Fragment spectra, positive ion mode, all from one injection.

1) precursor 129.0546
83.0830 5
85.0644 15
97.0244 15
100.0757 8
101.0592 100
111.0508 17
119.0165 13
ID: Ion C6H9O3+, likely [M+H]+ of C6H8O3; structure open. Confidence 0.96. RT 2.4 min.
Assigned peaks: 85.0644 C5H9O+ (loss of CO2) | 101.0592 C5H9O2+ (loss of CO)
Possible structures for C6H8O3 [M+H]+ (probability): 0.35 Furaneol, CC1=C(O)C(=O)C(C)O1 | 0.03 5-methylperoxypenta-2,4-dienal, COOC=CC=CC=O | 0.62 none of these

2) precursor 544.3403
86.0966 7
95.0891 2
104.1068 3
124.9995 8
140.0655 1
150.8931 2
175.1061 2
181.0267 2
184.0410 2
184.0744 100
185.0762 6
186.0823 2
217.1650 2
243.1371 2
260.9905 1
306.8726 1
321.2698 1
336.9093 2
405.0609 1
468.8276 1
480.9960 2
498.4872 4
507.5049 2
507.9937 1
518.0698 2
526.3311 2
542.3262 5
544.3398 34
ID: Fragments are those of a lysophosphatidylcholine. Mass fits LPC 20:4, C28H50NO7P, as [M+H]+. RT 6.9 min.
Assigned peaks: 86.0966 C5H12N+ | 124.9995 C2H6O4P+ | 544.3398 C28H51NO7P+ (precursor)

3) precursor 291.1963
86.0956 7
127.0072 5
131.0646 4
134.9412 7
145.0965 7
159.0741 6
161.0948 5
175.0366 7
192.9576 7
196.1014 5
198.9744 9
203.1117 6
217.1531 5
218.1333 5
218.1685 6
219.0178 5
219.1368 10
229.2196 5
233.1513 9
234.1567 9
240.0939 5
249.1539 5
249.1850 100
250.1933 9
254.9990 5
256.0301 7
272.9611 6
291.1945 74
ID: Ion formula C18H27O3+; adduct and structure open. Confidence 0.98. RT 6.9 min.
Assigned peaks: 219.1368 C14H19O2+ (loss of C4H8O) | 249.1850 C16H25O2+ (loss of C2H2O) | 291.1945 C18H27O3+ (precursor)

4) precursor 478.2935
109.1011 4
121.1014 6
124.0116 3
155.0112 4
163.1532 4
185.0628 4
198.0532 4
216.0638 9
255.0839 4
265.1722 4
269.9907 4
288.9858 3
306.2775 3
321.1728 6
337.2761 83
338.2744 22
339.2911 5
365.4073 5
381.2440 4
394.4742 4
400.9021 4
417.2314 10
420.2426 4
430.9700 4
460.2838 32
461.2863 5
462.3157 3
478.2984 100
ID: Fragments are those of a lysophosphatidylethanolamine. Mass fits LPE 18:2, C23H44NO7P, as [M+H]+. RT 6.9 min.
Assigned peaks: 109.1011 C8H13+ | 121.1014 C9H13+ | 155.0112 C3H8O5P+ | 198.0532 C5H13NO5P+ | 216.0638 C5H15NO6P+ | 339.2911 C21H39O3+ | 460.2838 C23H43NO6P+ (loss of H2O) | 478.2984 C23H45NO7P+ (precursor)

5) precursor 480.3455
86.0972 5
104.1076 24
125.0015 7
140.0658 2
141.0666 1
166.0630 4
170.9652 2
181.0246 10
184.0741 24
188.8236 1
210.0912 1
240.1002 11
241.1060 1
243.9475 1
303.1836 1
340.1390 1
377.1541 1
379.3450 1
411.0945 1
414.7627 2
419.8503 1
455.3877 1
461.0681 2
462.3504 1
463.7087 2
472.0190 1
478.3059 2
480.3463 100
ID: Ion C24H51NO6P+, likely [M+H]+ of C24H50NO6P; structure open. Class: Glycerophospholipids. Confidence 0.94. RT 7.6 min.
Assigned peaks: 86.0972 C5H12N+ | 104.1076 C5H14NO+ | 141.0666 C4H14O3P+ | 166.0630 C5H13NO3P+ | 184.0741 C5H15NO4P+ | 240.1002 C8H19NO5P+

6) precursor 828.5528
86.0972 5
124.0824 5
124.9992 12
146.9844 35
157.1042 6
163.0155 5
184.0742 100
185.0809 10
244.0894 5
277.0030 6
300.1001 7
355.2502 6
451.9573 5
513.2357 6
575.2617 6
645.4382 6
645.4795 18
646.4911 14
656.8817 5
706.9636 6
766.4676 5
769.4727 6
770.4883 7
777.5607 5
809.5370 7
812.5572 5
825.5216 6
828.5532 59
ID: Ion formula C46H80NNaO8P+; adduct and structure open. Class: Glycerophospholipids. Another ion of the same compound would help confirm this. Confidence 0.98. RT 8.3 min.
Assigned peaks: 86.0972 C5H12N+ | 146.9844 C4H4O4P+ | 185.0809 C9H13O4+ | 513.2357 C27H39NaO6P+ | 646.4911 C37H70NNaO4P+ | 828.5532 C46H80NNaO8P+ (precursor)

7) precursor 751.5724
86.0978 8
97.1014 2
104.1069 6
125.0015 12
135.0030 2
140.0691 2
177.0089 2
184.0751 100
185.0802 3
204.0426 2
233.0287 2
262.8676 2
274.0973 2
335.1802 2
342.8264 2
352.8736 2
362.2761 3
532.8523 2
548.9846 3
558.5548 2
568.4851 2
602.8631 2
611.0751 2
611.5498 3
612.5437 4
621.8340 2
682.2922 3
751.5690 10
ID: Ion formula C41H81N2NaO6P+; adduct and structure open. Class: Sphingolipids. Another ion of the same compound would help confirm this. Confidence 0.98. RT 8.3 min.
Assigned peaks: 104.1069 C5H14NO+ | 184.0751 C12H10NO+ | 751.5690 C41H81N2NaO6P+ (precursor)

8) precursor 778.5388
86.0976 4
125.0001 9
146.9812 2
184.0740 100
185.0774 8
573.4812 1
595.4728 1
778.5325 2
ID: phosphatidylcholine; PC 36:6; C44H76NO8P; [M+H]+. RT 8.7 min.
Assigned peaks: 125.0001 C2H6O4P+ | 184.0740 C5H15NO4P+ | 778.5325 C44H77NO8P+ (precursor)

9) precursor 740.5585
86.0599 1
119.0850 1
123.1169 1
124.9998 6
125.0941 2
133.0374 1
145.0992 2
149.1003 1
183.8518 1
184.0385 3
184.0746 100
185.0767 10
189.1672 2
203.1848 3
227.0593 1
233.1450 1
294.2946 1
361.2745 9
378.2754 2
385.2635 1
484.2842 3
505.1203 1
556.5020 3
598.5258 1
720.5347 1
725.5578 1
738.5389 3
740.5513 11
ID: Lipid: PC O-34:4 (C42H78NO7P, [M+H]+). Only the total of carbons and double bonds is known. RT 9.7 min.
Assigned peaks: 124.9998 C2H6O4P+ | 184.0746 C12H10NO+ | 361.2745 C23H37O3+ | 740.5513 C42H79NO7P+ (precursor)

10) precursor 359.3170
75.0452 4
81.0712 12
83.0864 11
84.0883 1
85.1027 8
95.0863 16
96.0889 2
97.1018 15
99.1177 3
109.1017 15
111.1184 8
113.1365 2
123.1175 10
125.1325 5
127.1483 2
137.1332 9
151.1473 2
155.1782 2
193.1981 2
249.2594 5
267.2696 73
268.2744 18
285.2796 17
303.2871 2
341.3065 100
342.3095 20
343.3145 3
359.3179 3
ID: [M+H]+ of C21H42O4. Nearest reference: MG 18:0; the fit is partial. Class: monoacylglycerol. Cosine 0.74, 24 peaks. RT 10.4 min.
Assigned peaks: 83.0864 C6H11+ | 95.0863 C7H11+ | 97.1018 C7H13+ | 99.1177 C7H15+ | 109.1017 C8H13+ | 123.1175 C9H15+ | 125.1325 C9H17+ | 137.1332 C10H17+ | 151.1473 C11H19+ | 267.2696 C18H35O+ (loss of C3H8O3) | 285.2796 C18H37O2+ (loss of C3H6O2) | 341.3065 C21H41O3+ (loss of H2O) | 359.3179 C21H43O4+ (precursor)

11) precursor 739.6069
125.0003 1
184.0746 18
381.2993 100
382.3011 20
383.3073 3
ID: Ion formula C42H84NaO8+; adduct and structure open. Confidence 0.96. RT 10.4 min.

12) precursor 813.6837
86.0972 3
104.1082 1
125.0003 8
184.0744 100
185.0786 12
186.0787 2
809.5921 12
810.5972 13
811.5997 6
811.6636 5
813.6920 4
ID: [M+H]+ of SM 42:2;O2, C47H93N2O6P (rule-based lipid annotation). RT 10.8 min.
Assigned peaks: 125.0003 C2H6O4P+ | 813.6920 C47H94N2O6P+ (precursor)

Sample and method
Instrument: maXis 4G
Study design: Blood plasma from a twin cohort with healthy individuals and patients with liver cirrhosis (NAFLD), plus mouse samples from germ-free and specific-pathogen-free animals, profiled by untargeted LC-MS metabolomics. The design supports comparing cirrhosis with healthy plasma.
Sample metadata: run type: blank
Study: Nobel twin study blood plasma
